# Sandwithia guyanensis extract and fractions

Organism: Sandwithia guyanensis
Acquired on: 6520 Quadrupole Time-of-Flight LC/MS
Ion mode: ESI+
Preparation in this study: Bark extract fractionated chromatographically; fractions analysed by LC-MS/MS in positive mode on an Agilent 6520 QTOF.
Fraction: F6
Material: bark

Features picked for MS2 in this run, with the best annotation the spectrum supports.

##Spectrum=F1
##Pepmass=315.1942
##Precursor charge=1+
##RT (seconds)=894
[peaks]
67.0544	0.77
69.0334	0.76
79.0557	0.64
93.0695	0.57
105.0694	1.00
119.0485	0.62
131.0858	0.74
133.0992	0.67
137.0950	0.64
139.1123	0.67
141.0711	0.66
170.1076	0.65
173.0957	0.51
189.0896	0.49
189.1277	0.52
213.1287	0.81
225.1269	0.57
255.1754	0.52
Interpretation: Ion formula C20H27O3+; adduct and structure open.
Peak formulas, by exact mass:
m/z 255.1754 C18H23O+ (loss of C2H4O2)
m/z 225.1269 C16H17O+ (loss of C4H10O2)
m/z 189.1277 C13H17O+
m/z 173.0957 C12H13O+
m/z 139.1123 C9H15O+
m/z 131.0858 C10H11+
m/z 119.0485 C8H7O+
m/z 105.0694 C8H9+
m/z 93.0695 C7H9+
m/z 69.0334 C4H5O+
m/z 67.0544 C5H7+

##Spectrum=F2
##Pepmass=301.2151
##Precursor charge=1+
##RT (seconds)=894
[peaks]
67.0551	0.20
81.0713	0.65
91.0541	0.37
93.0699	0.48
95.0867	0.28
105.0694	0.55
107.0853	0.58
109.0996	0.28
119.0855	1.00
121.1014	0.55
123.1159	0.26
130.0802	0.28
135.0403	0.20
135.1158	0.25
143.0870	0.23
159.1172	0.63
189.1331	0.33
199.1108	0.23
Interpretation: Ion formula C20H29O2+; adduct and structure open.
Peak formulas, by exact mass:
m/z 159.1172 C12H15+
m/z 119.0855 C9H11+
m/z 107.0853 C8H11+
m/z 105.0694 C8H9+
m/z 93.0699 C7H9+
m/z 91.0541 C7H7+
m/z 67.0551 C5H7+

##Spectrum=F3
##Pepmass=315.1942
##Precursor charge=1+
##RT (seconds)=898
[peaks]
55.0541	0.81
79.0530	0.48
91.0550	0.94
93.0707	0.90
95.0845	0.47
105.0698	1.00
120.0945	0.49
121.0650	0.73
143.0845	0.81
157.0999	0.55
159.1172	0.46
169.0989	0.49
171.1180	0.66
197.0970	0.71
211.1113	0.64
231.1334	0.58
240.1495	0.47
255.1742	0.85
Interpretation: Ion formula C20H27O3+; adduct and structure open.
Peak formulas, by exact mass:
m/z 255.1742 C18H23O+ (loss of C2H4O2)
m/z 211.1113 C15H15O+
m/z 197.0970 C14H13O+
m/z 159.1172 C12H15+
m/z 121.0650 C8H9O+
m/z 105.0698 C8H9+
m/z 93.0707 C7H9+
m/z 91.0550 C7H7+
m/z 55.0541 C4H7+

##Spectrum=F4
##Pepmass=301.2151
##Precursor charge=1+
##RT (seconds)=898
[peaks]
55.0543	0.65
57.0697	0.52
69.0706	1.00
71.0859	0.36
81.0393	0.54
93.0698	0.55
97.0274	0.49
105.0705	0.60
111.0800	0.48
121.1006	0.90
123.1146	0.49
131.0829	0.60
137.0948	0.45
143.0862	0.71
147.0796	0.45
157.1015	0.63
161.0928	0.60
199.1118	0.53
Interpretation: Ion formula C20H29O2+; adduct and structure open.
Peak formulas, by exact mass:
m/z 199.1118 C14H15O+
m/z 157.1015 C12H13+
m/z 147.0796 C10H11O+
m/z 143.0862 C11H11+
m/z 111.0800 C7H11O+
m/z 105.0705 C8H9+
m/z 93.0698 C7H9+
m/z 71.0859 C5H11+
m/z 69.0706 C5H9+
m/z 57.0697 C4H9+
m/z 55.0543 C4H7+

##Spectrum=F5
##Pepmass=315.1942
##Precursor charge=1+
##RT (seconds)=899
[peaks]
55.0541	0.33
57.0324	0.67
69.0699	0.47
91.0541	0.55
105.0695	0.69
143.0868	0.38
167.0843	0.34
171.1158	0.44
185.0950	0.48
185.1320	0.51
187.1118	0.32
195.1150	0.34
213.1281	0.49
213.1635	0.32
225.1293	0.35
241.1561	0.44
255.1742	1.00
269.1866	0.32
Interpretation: Ion formula C20H27O3+; adduct and structure open.
Peak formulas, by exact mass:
m/z 255.1742 C18H23O+ (loss of C2H4O2)
m/z 213.1635 C16H21+
m/z 213.1281 C15H17O+
m/z 187.1118 C13H15O+
m/z 185.1320 C14H17+
m/z 105.0695 C8H9+
m/z 91.0541 C7H7+
m/z 69.0699 C5H9+
m/z 55.0541 C4H7+

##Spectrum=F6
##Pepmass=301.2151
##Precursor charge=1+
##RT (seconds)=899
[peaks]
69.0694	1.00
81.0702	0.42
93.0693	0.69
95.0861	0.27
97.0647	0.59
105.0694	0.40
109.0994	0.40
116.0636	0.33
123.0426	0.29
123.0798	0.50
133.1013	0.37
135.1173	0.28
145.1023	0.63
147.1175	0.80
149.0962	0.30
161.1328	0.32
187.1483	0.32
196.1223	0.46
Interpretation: Ion formula C20H29O2+; adduct and structure open.
Peak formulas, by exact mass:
m/z 187.1483 C14H19+
m/z 161.1328 C12H17+
m/z 149.0962 C10H13O+
m/z 147.1175 C11H15+
m/z 135.1173 C10H15+
m/z 133.1013 C10H13+
m/z 123.0798 C8H11O+
m/z 105.0694 C8H9+
m/z 97.0647 C6H9O+
m/z 95.0861 C7H11+
m/z 93.0693 C7H9+
m/z 81.0702 C6H9+
m/z 69.0694 C5H9+

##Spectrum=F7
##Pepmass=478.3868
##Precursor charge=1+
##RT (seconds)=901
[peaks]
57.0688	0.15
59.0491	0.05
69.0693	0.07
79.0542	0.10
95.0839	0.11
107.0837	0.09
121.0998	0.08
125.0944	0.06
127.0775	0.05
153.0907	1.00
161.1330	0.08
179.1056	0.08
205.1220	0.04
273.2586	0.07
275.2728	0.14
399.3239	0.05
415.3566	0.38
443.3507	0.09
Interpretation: Ion formula C29H52NO4+; adduct and structure open.
Peak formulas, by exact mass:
m/z 443.3507 C29H47O3+ (loss of H2O + NH3)
m/z 415.3566 C28H47O2+ (loss of CH5NO2)
m/z 275.2728 C20H35+
m/z 273.2586 C20H33+
m/z 205.1220 C13H17O2+
m/z 161.1330 C12H17+
m/z 153.0907 C9H13O2+
m/z 79.0542 C6H7+
m/z 69.0693 C5H9+
m/z 59.0491 C3H7O+

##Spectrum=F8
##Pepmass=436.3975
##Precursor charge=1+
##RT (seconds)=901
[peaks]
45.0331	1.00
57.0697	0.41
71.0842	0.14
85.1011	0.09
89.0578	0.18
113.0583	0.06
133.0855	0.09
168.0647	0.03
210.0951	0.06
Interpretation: Likely formula C24H50O5 ([M+NH4]+, ion C24H54NO5+).
Structure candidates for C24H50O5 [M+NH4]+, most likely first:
2-[2-[2-(2-hexadecoxyethoxy)ethoxy]ethoxy]ethanol, CCCCCCCCCCCCCCCCOCCOCCOCCOCCO 0.50
something else 0.50
Peak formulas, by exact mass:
m/z 85.1011 C6H13+
m/z 57.0697 C4H9+
m/z 45.0331 C2H5O+

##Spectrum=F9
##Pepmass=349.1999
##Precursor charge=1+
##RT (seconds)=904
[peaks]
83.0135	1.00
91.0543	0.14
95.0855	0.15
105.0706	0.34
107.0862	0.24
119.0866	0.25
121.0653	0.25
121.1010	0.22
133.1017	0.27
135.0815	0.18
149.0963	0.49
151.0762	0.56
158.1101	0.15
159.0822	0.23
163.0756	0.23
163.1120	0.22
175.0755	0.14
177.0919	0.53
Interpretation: Likely formula C20H28O5 ([M+H]+, ion C20H29O5+).
Peak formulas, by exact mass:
m/z 177.0919 C11H13O2+
m/z 175.0755 C11H11O2+
m/z 163.1120 C11H15O+
m/z 163.0756 C10H11O2+
m/z 158.1101 C12H14+•
m/z 151.0762 C9H11O2+
m/z 149.0963 C10H13O+
m/z 135.0815 C9H11O+
m/z 133.1017 C10H13+
m/z 121.0653 C8H9O+
m/z 107.0862 C8H11+
m/z 105.0706 C8H9+
m/z 95.0855 C7H11+
m/z 91.0543 C7H7+
m/z 83.0135 C4H3O2+

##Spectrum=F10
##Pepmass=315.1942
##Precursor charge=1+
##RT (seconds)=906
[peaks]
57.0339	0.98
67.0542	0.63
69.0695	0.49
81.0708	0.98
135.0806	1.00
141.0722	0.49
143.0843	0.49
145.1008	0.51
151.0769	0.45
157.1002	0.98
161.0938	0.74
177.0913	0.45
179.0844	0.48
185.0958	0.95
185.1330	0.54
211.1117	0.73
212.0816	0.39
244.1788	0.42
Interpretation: Ion formula C20H27O3+; adduct and structure open.
Peak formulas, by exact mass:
m/z 211.1117 C15H15O+
m/z 185.1330 C14H17+
m/z 185.0958 C13H13O+
m/z 177.0913 C11H13O2+
m/z 145.1008 C11H13+
m/z 135.0806 C9H11O+
m/z 81.0708 C6H9+
m/z 69.0695 C5H9+
m/z 67.0542 C5H7+
m/z 57.0339 C3H5O+

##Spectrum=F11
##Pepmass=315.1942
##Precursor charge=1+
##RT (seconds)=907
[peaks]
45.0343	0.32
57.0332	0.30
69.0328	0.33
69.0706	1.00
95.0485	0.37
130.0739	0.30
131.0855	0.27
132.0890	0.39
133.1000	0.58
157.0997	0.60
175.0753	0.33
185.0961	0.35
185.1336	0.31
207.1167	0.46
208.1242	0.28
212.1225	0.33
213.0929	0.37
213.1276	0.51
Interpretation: Ion formula C20H27O3+; adduct and structure open.
Peak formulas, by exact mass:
m/z 213.1276 C15H17O+
m/z 208.1242 C16H16+•
m/z 185.0961 C13H13O+
m/z 175.0753 C11H11O2+
m/z 131.0855 C10H11+
m/z 95.0485 C6H7O+
m/z 69.0706 C5H9+
m/z 69.0328 C4H5O+
m/z 57.0332 C3H5O+
m/z 45.0343 C2H5O+

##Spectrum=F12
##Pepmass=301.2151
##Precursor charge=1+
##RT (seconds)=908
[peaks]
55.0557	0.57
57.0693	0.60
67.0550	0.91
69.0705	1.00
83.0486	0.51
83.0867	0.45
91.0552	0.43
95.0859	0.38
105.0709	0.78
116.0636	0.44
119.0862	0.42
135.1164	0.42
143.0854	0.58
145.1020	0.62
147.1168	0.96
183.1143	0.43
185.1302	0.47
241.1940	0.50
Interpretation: Ion formula C20H29O2+; adduct and structure open.
Peak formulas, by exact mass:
m/z 147.1168 C11H15+
m/z 145.1020 C11H13+
m/z 143.0854 C11H11+
m/z 135.1164 C10H15+
m/z 119.0862 C9H11+
m/z 105.0709 C8H9+
m/z 95.0859 C7H11+
m/z 91.0552 C7H7+
m/z 83.0486 C5H7O+
m/z 69.0705 C5H9+
m/z 67.0550 C5H7+
m/z 57.0693 C4H9+
